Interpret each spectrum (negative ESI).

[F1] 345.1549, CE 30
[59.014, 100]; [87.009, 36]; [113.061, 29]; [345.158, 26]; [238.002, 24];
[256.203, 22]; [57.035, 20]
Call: The ion is C16H25O8-. RT = 1.4 min.
Peak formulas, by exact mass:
  m/z 57.035 C3H5O-
  m/z 59.014 C2H3O2-
  m/z 87.009 C3H3O3-
  m/z 113.061 C6H9O2-
  m/z 345.158 C16H25O8- precursor

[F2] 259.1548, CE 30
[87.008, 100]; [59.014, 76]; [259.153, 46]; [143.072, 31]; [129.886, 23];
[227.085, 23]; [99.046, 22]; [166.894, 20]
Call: The ion is C13H23O5-. RT = 1.4 min.
Peak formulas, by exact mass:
  m/z 59.014 C2H3O2-
  m/z 87.008 C3H3O3-
  m/z 99.046 C5H7O2-
  m/z 143.072 C7H11O3-
  m/z 259.153 C13H23O5- precursor

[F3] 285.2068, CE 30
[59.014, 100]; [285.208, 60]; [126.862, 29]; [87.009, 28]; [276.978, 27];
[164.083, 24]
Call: The ion is C16H29O4-. RT = 1.4 min.
Peak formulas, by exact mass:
  m/z 59.014 C2H3O2-
  m/z 87.009 C3H3O3-
  m/z 285.208 C16H29O4- precursor

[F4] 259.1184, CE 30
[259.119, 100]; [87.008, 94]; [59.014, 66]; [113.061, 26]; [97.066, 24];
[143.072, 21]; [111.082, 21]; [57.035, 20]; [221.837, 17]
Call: The ion is C12H19O6-. RT = 1.4 min.
Peak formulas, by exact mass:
  m/z 57.035 C3H5O-
  m/z 59.014 C2H3O2-
  m/z 87.008 C3H3O3-
  m/z 97.066 C6H9O-
  m/z 111.082 C7H11O-
  m/z 113.061 C6H9O2-
  m/z 143.072 C7H11O3-
  m/z 259.119 C12H19O6- precursor

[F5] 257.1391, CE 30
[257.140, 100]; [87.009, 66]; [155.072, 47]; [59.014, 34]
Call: The ion is C13H21O5-. RT = 1.4 min.
Peak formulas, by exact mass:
  m/z 59.014 C2H3O2-
  m/z 87.009 C3H3O3-
  m/z 155.072 C8H11O3-
  m/z 257.140 C13H21O5- precursor

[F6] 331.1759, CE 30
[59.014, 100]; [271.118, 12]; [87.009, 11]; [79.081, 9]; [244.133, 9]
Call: The ion is C16H27O7-. RT = 1.4 min.
Peak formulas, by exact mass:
  m/z 59.014 C2H3O2-
  m/z 87.009 C3H3O3-
  m/z 271.118 C13H19O6- loss of C3H8O

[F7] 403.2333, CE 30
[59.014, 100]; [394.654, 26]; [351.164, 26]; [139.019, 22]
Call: The ion is C20H35O8-. RT = 1.4 min.
Peak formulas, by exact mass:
  m/z 59.014 C2H3O2-

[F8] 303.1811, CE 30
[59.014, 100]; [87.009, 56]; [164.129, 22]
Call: The ion is C15H27O6-. RT = 1.4 min.
Peak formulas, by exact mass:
  m/z 59.014 C2H3O2-
  m/z 87.009 C3H3O3-

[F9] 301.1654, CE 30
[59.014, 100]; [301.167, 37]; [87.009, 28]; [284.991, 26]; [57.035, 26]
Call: The ion is C15H25O6-. RT = 1.4 min.
Peak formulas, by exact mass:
  m/z 57.035 C3H5O-
  m/z 59.014 C2H3O2-
  m/z 87.009 C3H3O3-
  m/z 301.167 C15H25O6- precursor

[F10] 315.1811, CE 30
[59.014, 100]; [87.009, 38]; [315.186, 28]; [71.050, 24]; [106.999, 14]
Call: The ion is C16H27O6-. RT = 1.4 min.
Peak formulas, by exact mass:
  m/z 59.014 C2H3O2-
  m/z 71.050 C4H7O-
  m/z 87.009 C3H3O3-
  m/z 106.999 C2H3O5-

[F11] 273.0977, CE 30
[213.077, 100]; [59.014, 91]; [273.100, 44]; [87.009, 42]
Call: The ion is C12H17O7-. RT = 1.4 min.
Peak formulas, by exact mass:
  m/z 59.014 C2H3O2-
  m/z 87.009 C3H3O3-
  m/z 213.077 C10H13O5- loss of C2H4O2
  m/z 273.100 C12H17O7- precursor

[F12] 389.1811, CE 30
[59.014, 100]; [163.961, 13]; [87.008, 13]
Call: The ion is C18H29O9-. RT = 1.4 min.
Peak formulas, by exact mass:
  m/z 59.014 C2H3O2-
  m/z 87.008 C3H3O3-

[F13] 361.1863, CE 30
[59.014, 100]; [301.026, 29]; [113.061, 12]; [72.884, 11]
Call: The ion is C17H29O8-. RT = 1.4 min.
Peak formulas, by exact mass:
  m/z 59.014 C2H3O2-
  m/z 113.061 C6H9O2-

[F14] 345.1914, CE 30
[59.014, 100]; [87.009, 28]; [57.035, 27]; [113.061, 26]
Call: The ion is C17H29O7-. RT = 1.4 min.
Peak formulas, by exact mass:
  m/z 57.035 C3H5O-
  m/z 59.014 C2H3O2-
  m/z 87.009 C3H3O3-
  m/z 113.061 C6H9O2-

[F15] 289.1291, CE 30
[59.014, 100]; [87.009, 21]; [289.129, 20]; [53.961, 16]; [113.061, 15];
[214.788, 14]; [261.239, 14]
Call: The ion is C13H21O7-. RT = 1.5 min.
Peak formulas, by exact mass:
  m/z 59.014 C2H3O2-
  m/z 87.009 C3H3O3-
  m/z 113.061 C6H9O2-
  m/z 289.129 C13H21O7- precursor

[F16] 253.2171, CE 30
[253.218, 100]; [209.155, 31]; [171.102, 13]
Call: The ion is C16H29O2-. Possibly formed in the source. RT = 1.5 min.
Peak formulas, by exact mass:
  m/z 209.155 C13H21O2- loss of C3H8
  m/z 253.218 C16H29O2- precursor

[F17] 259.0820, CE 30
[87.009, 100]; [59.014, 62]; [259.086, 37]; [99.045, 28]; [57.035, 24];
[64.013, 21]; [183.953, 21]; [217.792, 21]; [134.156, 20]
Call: The ion is C11H15O7-. RT = 1.5 min.
Peak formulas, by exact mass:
  m/z 57.035 C3H5O-
  m/z 59.014 C2H3O2-
  m/z 87.009 C3H3O3-
  m/z 99.045 C5H7O2-

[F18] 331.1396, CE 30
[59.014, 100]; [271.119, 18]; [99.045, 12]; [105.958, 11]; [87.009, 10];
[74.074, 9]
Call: The ion is C15H23O8-. RT = 1.5 min.
Peak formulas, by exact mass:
  m/z 59.014 C2H3O2-
  m/z 87.009 C3H3O3-
  m/z 99.045 C5H7O2-
  m/z 271.119 C13H19O6- loss of C2H4O2

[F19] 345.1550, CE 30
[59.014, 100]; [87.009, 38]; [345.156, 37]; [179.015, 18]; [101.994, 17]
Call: The ion is C16H25O8-. RT = 1.5 min.
Peak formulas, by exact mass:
  m/z 59.014 C2H3O2-
  m/z 87.009 C3H3O3-
  m/z 345.156 C16H25O8- precursor

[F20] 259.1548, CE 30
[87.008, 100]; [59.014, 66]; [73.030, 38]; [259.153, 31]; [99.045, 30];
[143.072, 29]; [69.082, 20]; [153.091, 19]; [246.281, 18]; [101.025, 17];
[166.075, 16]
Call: The ion is C13H23O5-. RT = 1.5 min.
Peak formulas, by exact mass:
  m/z 59.014 C2H3O2-
  m/z 73.030 C3H5O2-
  m/z 87.008 C3H3O3-
  m/z 99.045 C5H7O2-
  m/z 101.025 C4H5O3-
  m/z 143.072 C7H11O3-
  m/z 153.091 C9H13O2-
  m/z 259.153 C13H23O5- precursor

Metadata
Organism: Caenorhabditis elegans
Mass spectrometer: Thermo Orbitrap ID-X Tribrid
Run details: time: day 1 adult; medium: NGM plates with OP50, 51 mM NaCl; material: whole worms (day 1 adults); genotype: wild type; method: negative mode lipidomics, C18; sample source: C.Elegans tissue
Study: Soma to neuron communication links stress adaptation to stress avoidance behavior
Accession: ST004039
